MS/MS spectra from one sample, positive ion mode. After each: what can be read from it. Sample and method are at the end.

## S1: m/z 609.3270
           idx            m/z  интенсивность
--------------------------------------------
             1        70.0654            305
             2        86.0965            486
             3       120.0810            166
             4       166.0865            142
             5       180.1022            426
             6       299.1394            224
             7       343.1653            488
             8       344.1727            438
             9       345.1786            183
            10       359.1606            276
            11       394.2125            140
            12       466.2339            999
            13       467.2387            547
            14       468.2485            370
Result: C33H45N4O7+; most likely C33H44N4O7 as [M+H]+. No structure assigned. Class: Tetrapyrroles and derivatives. Confidence 0.95. tR 191 s.
Fragment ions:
468.2485: C26H34N3O5+
466.2339: C26H32N3O5+
394.2125: C23H28N3O3+
359.1606: C19H23N2O5+
344.1727: C19H24N2O4+•
343.1653: C19H23N2O4+
299.1394: C17H19N2O3+
180.1022: C10H14NO2+
166.0865: C9H12NO2+
120.0810: C8H10N+
86.0965: C5H12N+
70.0654: C4H8N+

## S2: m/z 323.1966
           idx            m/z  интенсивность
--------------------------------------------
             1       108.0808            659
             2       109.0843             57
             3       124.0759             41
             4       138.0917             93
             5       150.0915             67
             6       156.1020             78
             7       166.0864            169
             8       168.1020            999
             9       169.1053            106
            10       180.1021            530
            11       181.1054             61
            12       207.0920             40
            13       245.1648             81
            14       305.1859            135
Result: Tentative composition C17H27N2O4+. Confidence 0.64. tR 187 s.
Fragment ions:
305.1859: C17H25N2O3+ (loss of H2O)
245.1648: C15H21N2O+ (loss of C2H6O3)
207.0920: C14H11N2+
180.1021: C10H14NO2+
168.1020: C9H14NO2+
166.0864: C9H12NO2+
156.1020: C8H14NO2+
150.0915: C9H12NO+
138.0917: C8H12NO+
124.0759: C7H10NO+
108.0808: C7H10N+

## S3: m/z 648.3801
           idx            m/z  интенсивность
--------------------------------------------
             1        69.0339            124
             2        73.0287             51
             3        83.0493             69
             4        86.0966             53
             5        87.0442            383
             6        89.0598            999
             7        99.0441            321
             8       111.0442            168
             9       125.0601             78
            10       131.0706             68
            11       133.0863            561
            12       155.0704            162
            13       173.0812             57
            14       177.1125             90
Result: C28H58NO15+; most likely C28H54O15 as [M+NH4]+. No structure assigned. Confidence 0.95. tR 167 s.
Fragment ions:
177.1125: C8H17O4+
173.0812: C8H13O4+
155.0704: C8H11O3+
133.0863: C6H13O3+
131.0706: C6H11O3+
125.0601: C7H9O2+
111.0442: C6H7O2+
99.0441: C5H7O2+
89.0598: C4H9O2+
87.0442: C4H7O2+
83.0493: C5H7O+
73.0287: C3H5O2+
69.0339: C4H5O+
Candidates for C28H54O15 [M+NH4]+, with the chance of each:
14% OCCOCCOCCOCCOCCOCCOC1COC2C(OCCOCCOCCOCCOCCO)COC12 (in silico)
86% other

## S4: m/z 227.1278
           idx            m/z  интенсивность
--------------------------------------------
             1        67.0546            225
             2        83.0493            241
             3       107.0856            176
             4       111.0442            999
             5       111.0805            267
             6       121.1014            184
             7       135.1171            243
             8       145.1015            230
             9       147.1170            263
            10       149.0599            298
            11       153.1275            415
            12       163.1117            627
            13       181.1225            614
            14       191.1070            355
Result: Composition C12H19O4+; not identified further. Confidence 1.00. tR 194 s.
Fragment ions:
191.1070: C12H15O2+ (loss of 2 H2O)
181.1225: C11H17O2+ (loss of CH2O2)
163.1117: C11H15O+ (loss of CH2O2 + H2O)
153.1275: C10H17O+ (loss of C2H2O3)
149.0599: C9H9O2+ (loss of C3H10O2)
147.1170: C11H15+ (loss of CH4O4)
145.1015: C11H13+ (loss of CH6O4)
135.1171: C10H15+ (loss of C2H4O4)
121.1014: C9H13+
111.0805: C7H11O+
111.0442: C6H7O2+
107.0856: C8H11+
83.0493: C5H7O+
67.0546: C5H7+

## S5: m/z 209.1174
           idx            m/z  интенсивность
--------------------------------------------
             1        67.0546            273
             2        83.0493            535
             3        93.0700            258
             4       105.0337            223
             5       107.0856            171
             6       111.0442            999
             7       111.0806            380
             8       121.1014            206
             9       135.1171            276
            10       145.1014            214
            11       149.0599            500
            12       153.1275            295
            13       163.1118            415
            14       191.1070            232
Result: Composition C12H17O3+; not identified further. Confidence 1.00. tR 196 s.
Fragment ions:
191.1070: C12H15O2+ (loss of H2O)
163.1118: C11H15O+ (loss of CH2O2)
153.1275: C10H17O+ (loss of C2O2)
149.0599: C9H9O2+ (loss of C3H8O)
145.1014: C11H13+ (loss of CH2O2 + H2O)
135.1171: C10H15+ (loss of C2H2O3)
121.1014: C9H13+ (loss of C3H4O3)
111.0806: C7H11O+ (loss of C5H6O2)
111.0442: C6H7O2+ (loss of C6H10O)
107.0856: C8H11+
105.0337: C7H5O+
93.0700: C7H9+
83.0493: C5H7O+
67.0546: C5H7+

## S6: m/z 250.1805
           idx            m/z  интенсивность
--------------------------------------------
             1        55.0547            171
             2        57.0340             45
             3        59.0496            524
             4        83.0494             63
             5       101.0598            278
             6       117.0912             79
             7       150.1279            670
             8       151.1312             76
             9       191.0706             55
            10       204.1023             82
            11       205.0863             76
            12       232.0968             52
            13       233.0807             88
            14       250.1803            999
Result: Composition C15H24NO2+; not identified further. Confidence 0.98. tR 163 s.
Fragment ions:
250.1803: C15H24NO2+ (precursor)
150.1279: C10H16N+
117.0912: C6H13O2+
101.0598: C5H9O2+
83.0494: C5H7O+
59.0496: C3H7O+
57.0340: C3H5O+
55.0547: C4H7+

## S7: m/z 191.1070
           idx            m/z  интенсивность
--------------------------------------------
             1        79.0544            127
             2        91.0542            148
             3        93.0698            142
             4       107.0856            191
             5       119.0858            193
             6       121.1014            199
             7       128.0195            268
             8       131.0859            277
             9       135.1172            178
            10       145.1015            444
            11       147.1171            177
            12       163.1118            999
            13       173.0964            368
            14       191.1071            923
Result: Composition C12H15O2+; not identified further. Confidence 1.00. May be an in-source fragment of S4. tR 195 s.
Fragment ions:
191.1071: C12H15O2+ (precursor)
173.0964: C12H13O+ (loss of H2O)
163.1118: C11H15O+ (loss of CO)
147.1171: C11H15+ (loss of CO2)
145.1015: C11H13+ (loss of CH2O2)
135.1172: C10H15+ (loss of C2O2)
131.0859: C10H11+ (loss of C2H4O2)
121.1014: C9H13+ (loss of C3H2O2)
119.0858: C9H11+ (loss of C3H4O2)
107.0856: C8H11+ (loss of C4H4O2)
93.0698: C7H9+ (loss of C5H6O2)
91.0542: C7H7+
79.0544: C6H7+

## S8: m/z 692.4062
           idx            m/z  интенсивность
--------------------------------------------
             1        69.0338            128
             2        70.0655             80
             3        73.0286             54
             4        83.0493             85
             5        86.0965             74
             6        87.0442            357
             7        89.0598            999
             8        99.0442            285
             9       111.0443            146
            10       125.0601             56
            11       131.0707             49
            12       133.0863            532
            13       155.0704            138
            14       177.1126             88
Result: C30H62NO16+; most likely C30H58O16 as [M+NH4]+. No structure assigned. Confidence 0.96. tR 170 s.
Fragment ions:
177.1126: C8H17O4+
155.0704: C8H11O3+
133.0863: C6H13O3+
131.0707: C6H11O3+
125.0601: C7H9O2+
111.0443: C6H7O2+
99.0442: C5H7O2+
89.0598: C4H9O2+
87.0442: C4H7O2+
83.0493: C5H7O+
73.0286: C3H5O2+
69.0338: C4H5O+

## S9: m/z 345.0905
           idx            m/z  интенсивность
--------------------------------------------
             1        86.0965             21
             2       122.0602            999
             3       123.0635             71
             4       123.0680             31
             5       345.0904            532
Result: No annotation. tR 168 s.

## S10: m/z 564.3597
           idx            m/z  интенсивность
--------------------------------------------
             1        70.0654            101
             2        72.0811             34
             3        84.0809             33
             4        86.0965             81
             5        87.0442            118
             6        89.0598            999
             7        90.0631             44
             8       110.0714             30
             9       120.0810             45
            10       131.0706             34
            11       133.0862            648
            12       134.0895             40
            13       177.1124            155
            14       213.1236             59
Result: Composition C24H54NO13+; not identified further. Class: Organooxygen compounds. Confidence 1.00. tR 164 s.
Fragment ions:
177.1124: C8H17O4+
133.0862: C6H13O3+
89.0598: C4H9O2+
87.0442: C4H7O2+

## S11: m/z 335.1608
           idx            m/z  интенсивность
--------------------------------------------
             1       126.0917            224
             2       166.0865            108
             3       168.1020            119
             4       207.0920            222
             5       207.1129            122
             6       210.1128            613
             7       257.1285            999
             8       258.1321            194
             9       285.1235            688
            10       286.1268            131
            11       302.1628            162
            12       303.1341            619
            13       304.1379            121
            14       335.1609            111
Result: C17H23N2O5+; most likely C17H22N2O5 as [M+H]+. No structure assigned. Confidence 0.92. tR 197 s.
Fragment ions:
335.1609: C17H23N2O5+ (precursor)
303.1341: C16H19N2O4+ (loss of CH4O)
285.1235: C16H17N2O3+ (loss of CH6O2)
257.1285: C15H17N2O2+ (loss of C2H6O3)
210.1128: C11H16NO3+
207.1129: C11H15N2O2+
207.0920: C14H11N2+
168.1020: C9H14NO2+
166.0865: C9H12NO2+
126.0917: C7H12NO+

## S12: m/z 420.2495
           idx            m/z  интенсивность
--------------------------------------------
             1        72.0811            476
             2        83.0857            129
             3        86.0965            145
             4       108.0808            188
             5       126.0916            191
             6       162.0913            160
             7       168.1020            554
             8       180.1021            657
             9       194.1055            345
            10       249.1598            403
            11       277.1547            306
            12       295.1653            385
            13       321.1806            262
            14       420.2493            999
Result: Composition C22H34N3O5+; not identified further. Confidence 0.98. tR 185 s.
Fragment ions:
420.2493: C22H34N3O5+ (precursor)
321.1806: C17H25N2O4+ (loss of C5H9NO)
295.1653: C15H23N2O4+
277.1547: C15H21N2O3+
249.1598: C14H21N2O2+
194.1055: C10H14N2O2+•
180.1021: C10H14NO2+
168.1020: C9H14NO2+
162.0913: C10H12NO+
126.0916: C7H12NO+
108.0808: C7H10N+
86.0965: C5H12N+
83.0857: C6H11+
72.0811: C4H10N+

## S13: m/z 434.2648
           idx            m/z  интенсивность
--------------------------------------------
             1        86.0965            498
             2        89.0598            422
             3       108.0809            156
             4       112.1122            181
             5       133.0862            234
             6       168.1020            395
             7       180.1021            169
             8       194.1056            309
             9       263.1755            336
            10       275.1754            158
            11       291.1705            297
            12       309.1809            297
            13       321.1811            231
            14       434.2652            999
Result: Composition C23H36N3O5+; not identified further. Confidence 0.98. tR 196 s.
Fragment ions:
434.2652: C23H36N3O5+ (precursor)
321.1811: C17H25N2O4+
309.1809: C16H25N2O4+
291.1705: C16H23N2O3+
275.1754: C16H23N2O2+
263.1755: C15H23N2O2+
194.1056: C10H14N2O2+•
180.1021: C10H14NO2+
168.1020: C9H14NO2+
112.1122: C7H14N+
108.0809: C7H10N+
86.0965: C5H12N+

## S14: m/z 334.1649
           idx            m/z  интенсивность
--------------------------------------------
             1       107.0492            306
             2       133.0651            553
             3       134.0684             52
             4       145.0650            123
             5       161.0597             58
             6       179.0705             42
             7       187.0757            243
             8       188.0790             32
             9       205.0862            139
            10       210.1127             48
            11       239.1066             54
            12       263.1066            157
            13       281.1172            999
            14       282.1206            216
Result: C18H24NO5+; most likely C18H20O5 as [M+NH4]+. No structure assigned. Confidence 0.98. tR 182 s.
Fragment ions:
281.1172: C18H17O3+ (loss of 2 H2O + NH3)
263.1066: C18H15O2+ (loss of H9NO3)
239.1066: C16H15O2+ (loss of C2H9NO3)
210.1127: C11H16NO3+
205.0862: C12H13O3+
187.0757: C12H11O2+
179.0705: C10H11O3+
161.0597: C10H9O2+
145.0650: C10H9O+
133.0651: C9H9O+
107.0492: C7H7O+

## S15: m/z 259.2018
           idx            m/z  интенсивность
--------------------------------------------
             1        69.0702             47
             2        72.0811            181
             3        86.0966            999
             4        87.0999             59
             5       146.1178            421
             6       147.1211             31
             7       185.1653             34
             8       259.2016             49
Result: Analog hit: H-Leu-Ile-OH | CCC(C)C(NC(=O)C(N)CC(C)C)C(=O)O | [M+H]+ | delta +14.0157 | +CH2. So [M+H]+ of C13H26N2O3. Suggests one more CH2 (methylated form or homolog). tR 170 s.
Fragment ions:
259.2016: C13H27N2O3+ (precursor)
185.1653: C10H21N2O+ (loss of C3H6O2)
146.1178: C7H16NO2+
86.0966: C5H12N+
72.0811: C4H10N+
69.0702: C5H9+

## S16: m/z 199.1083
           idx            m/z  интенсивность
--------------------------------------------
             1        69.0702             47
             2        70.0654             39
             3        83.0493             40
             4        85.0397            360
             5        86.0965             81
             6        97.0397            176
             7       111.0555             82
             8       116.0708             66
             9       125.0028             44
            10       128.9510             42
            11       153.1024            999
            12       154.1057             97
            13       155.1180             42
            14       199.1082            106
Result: C9H15N2O3+; most likely C9H14N2O3 as [M+H]+. No structure assigned. Class: Carboxylic acids and derivatives. Confidence 0.84. tR 163 s.
Fragment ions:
199.1082: C9H15N2O3+ (precursor)
155.1180: C8H15N2O+ (loss of CO2)
153.1024: C8H13N2O+ (loss of CH2O2)
116.0708: C5H10NO2+ (loss of C4H5NO)
111.0555: C5H7N2O+ (loss of C4H8O2)
97.0397: C4H5N2O+
86.0965: C5H12N+
85.0397: C3H5N2O+
83.0493: C5H7O+
69.0702: C5H9+

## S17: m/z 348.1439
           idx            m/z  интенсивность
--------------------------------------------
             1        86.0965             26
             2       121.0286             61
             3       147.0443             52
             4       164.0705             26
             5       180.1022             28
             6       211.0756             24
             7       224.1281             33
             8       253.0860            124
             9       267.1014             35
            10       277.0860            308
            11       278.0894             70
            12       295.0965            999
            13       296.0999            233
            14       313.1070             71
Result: C18H22NO6+; most likely C18H18O6 as [M+NH4]+. No structure assigned. Confidence 0.98. tR 179 s.
Fragment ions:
313.1070: C18H17O5+ (loss of H2O + NH3)
295.0965: C18H15O4+ (loss of 2 H2O + NH3)
277.0860: C18H13O3+ (loss of H9NO3)
253.0860: C16H13O3+ (loss of C2H9NO3)
147.0443: C9H7O2+
121.0286: C7H5O2+
Candidates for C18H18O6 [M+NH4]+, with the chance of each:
9% O=C(O)CCc1ccc(Oc2cc(CCC(=O)O)ccc2O)cc1
8% O=C(O)CCc1ccc(O)c(-c2cc(CCC(=O)O)ccc2O)c1
3% O=C(O)CC(c1cccc(O)c1)C(CC(=O)O)c1cccc(O)c1 (in silico)
80% other

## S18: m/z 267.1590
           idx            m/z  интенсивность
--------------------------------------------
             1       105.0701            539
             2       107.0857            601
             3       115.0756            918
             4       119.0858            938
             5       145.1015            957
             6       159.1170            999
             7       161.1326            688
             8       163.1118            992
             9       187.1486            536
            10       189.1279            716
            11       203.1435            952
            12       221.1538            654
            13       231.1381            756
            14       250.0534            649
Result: Level 4: C15H23O4+. tR 169 s.
Fragment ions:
231.1381: C15H19O2+ (loss of 2 H2O)
221.1538: C14H21O2+ (loss of CH2O2)
203.1435: C14H19O+ (loss of CH2O2 + H2O)
189.1279: C13H17O+ (loss of C2H6O3)
187.1486: C14H19+ (loss of CH4O4)
163.1118: C11H15O+
161.1326: C12H17+
159.1170: C12H15+
145.1015: C11H13+
119.0858: C9H11+
115.0756: C6H11O2+
107.0857: C8H11+
105.0701: C8H9+

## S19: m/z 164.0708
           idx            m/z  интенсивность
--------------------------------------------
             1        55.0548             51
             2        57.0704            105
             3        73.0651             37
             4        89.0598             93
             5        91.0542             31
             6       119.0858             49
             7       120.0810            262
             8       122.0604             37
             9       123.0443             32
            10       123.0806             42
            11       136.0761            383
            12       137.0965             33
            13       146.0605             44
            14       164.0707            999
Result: Composition C9H10NO2+; not identified further. Confidence 1.00. tR 165 s.
Fragment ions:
164.0707: C9H10NO2+ (precursor)
146.0605: C9H8NO+ (loss of H2O)
136.0761: C8H10NO+ (loss of CO)
123.0443: C7H7O2+ (loss of C2H3N)
122.0604: C7H8NO+ (loss of C2H2O)
120.0810: C8H10N+ (loss of CO2)
91.0542: C7H7+ (loss of C2H3NO2)
55.0548: C4H7+

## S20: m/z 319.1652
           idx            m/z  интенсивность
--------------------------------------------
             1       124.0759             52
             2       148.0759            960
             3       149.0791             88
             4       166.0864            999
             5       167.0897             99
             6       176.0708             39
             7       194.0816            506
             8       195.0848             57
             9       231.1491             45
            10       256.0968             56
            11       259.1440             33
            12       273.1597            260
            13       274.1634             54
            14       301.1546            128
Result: C17H23N2O4+; most likely C17H22N2O4 as [M+H]+. No structure assigned. Confidence 0.96. tR 192 s.
Fragment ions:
301.1546: C17H21N2O3+ (loss of H2O)
273.1597: C16H21N2O2+ (loss of CH2O2)
256.0968: C15H14NO3+ (loss of C2H9NO)
231.1491: C14H19N2O+ (loss of C3H4O3)
194.0816: C10H12NO3+
166.0864: C9H12NO2+
148.0759: C9H10NO+
124.0759: C7H10NO+

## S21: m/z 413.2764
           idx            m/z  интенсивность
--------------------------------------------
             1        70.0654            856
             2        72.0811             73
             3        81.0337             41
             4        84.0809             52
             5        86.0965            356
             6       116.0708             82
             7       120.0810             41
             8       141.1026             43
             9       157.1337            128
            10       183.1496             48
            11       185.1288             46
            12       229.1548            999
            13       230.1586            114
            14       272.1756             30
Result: C20H37N4O5+; most likely C20H36N4O5 as [M+H]+. No structure assigned. Class: Polypeptides. Confidence 0.99. tR 166 s.
Fragment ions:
229.1548: C11H21N2O3+
185.1288: C9H17N2O2+
183.1496: C10H19N2O+
157.1337: C8H17N2O+
141.1026: C7H13N2O+
120.0810: C8H10N+
116.0708: C5H10NO2+
86.0965: C5H12N+
84.0809: C5H10N+
81.0337: C5H5O+
72.0811: C4H10N+
70.0654: C4H8N+

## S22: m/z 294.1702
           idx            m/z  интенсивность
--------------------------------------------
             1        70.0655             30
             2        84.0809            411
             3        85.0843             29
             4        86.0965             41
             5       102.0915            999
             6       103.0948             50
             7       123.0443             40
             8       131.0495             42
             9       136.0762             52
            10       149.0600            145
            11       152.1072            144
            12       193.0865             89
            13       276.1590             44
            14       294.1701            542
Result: Composition C16H24NO4+; not identified further. Confidence 1.00. tR 170 s.
Fragment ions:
294.1701: C16H24NO4+ (precursor)
276.1590: C16H22NO3+ (loss of H2O)
193.0865: C11H13O3+
152.1072: C9H14NO+
149.0600: C9H9O2+
136.0762: C8H10NO+
131.0495: C9H7O+
102.0915: C5H12NO+
86.0965: C5H12N+
84.0809: C5H10N+

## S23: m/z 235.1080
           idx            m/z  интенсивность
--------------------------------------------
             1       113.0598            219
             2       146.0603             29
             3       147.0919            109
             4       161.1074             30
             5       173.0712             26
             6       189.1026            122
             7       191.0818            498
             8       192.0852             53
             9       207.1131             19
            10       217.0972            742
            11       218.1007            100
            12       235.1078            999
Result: Composition C12H15N2O3+; not identified further. Confidence 1.00. tR 165 s.
Fragment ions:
235.1078: C12H15N2O3+ (precursor)
217.0972: C12H13N2O2+ (loss of H2O)
191.0818: C10H11N2O2+ (loss of C2H4O)
189.1026: C11H13N2O+ (loss of CH2O2)
161.1074: C10H13N2+ (loss of C2H2O3)
147.0919: C9H11N2+ (loss of C3H4O3)
113.0598: C6H9O2+

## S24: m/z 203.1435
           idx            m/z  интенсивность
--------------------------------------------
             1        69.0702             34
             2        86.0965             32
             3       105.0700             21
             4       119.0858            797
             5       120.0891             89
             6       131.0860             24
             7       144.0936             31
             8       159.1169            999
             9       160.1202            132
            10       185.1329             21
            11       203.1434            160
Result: Composition C14H19O+; not identified further. Confidence 0.99. tR 169 s.
Fragment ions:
203.1434: C14H19O+ (precursor)
159.1169: C12H15+ (loss of C2H4O)
119.0858: C9H11+ (loss of C5H8O)

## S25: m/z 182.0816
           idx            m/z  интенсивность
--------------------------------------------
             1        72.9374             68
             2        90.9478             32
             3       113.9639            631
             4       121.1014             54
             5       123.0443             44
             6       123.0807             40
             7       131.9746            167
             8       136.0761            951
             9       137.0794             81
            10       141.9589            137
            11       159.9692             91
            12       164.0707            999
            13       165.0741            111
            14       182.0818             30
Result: C9H12NO3+; most likely C9H11NO3 as [M+H]+. No structure assigned. Confidence 0.90. tR 161 s.
Fragment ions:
182.0818: C9H12NO3+ (precursor)
164.0707: C9H10NO2+ (loss of H2O)
136.0761: C8H10NO+ (loss of CH2O2)
123.0443: C7H7O2+ (loss of C2H5NO)

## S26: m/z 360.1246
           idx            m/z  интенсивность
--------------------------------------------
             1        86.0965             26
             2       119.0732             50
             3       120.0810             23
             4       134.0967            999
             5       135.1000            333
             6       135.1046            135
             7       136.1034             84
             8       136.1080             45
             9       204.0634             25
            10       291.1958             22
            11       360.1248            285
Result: No annotation. tR 190 s.

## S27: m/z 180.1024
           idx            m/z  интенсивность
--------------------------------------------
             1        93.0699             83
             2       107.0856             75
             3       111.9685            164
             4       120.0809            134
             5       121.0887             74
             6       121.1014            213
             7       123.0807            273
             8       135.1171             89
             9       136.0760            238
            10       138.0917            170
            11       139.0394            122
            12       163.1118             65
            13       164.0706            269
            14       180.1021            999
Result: Composition C10H14NO2+; not identified further. Confidence 1.00. tR 180 s.
Fragment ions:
180.1021: C10H14NO2+ (precursor)
164.0706: C9H10NO2+ (loss of CH4)
138.0917: C8H12NO+ (loss of C2H2O)
136.0760: C8H10NO+ (loss of C2H4O)
123.0807: C8H11O+ (loss of C2H3NO)
121.1014: C9H13+ (loss of CHNO2)
121.0887: C8H11N+•
120.0809: C8H10N+ (loss of C2H4O2)
107.0856: C8H11+ (loss of C2H3NO2)
93.0699: C7H9+ (loss of C3H5NO2)

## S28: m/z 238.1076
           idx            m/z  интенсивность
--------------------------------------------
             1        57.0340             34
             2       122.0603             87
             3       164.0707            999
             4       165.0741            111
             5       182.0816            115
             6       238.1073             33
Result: C12H16NO4+; most likely C12H15NO4 as [M+H]+. No structure assigned. Class: Phenylpropanoic acids. Confidence 0.95. tR 165 s.
Fragment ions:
238.1073: C12H16NO4+ (precursor)
182.0816: C9H12NO3+ (loss of C3H4O)
164.0707: C9H10NO2+ (loss of C3H6O2)
122.0603: C7H8NO+
Candidates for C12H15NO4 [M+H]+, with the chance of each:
11% CCC(=O)Nc1cc(CCC(=O)O)ccc1O (in silico)
89% other

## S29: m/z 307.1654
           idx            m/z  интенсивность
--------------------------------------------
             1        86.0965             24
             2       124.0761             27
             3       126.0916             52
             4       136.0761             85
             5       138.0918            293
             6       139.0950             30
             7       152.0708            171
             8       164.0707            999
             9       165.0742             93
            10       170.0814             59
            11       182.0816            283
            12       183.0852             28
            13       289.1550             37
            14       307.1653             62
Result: Composition C16H23N2O4+; not identified further. Confidence 0.99. tR 169 s.
Fragment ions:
307.1653: C16H23N2O4+ (precursor)
182.0816: C9H12NO3+
170.0814: C8H12NO3+
164.0707: C9H10NO2+
152.0708: C8H10NO2+
138.0918: C8H12NO+
136.0761: C8H10NO+
126.0916: C7H12NO+

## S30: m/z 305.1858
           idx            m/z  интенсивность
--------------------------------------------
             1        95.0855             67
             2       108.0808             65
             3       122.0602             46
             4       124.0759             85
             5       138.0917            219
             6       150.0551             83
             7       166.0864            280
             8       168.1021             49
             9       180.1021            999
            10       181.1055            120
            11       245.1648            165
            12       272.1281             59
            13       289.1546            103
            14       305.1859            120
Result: Composition C17H25N2O3+; not identified further. Confidence 0.98. tR 192 s.
Fragment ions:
305.1859: C17H25N2O3+ (precursor)
289.1546: C16H21N2O3+ (loss of CH4)
245.1648: C15H21N2O+ (loss of C2H4O2)
180.1021: C10H14NO2+
168.1021: C9H14NO2+
166.0864: C9H12NO2+
150.0551: C8H8NO2+
138.0917: C8H12NO+
124.0759: C7H10NO+
122.0602: C7H8NO+
108.0808: C7H10N+
95.0855: C7H11+
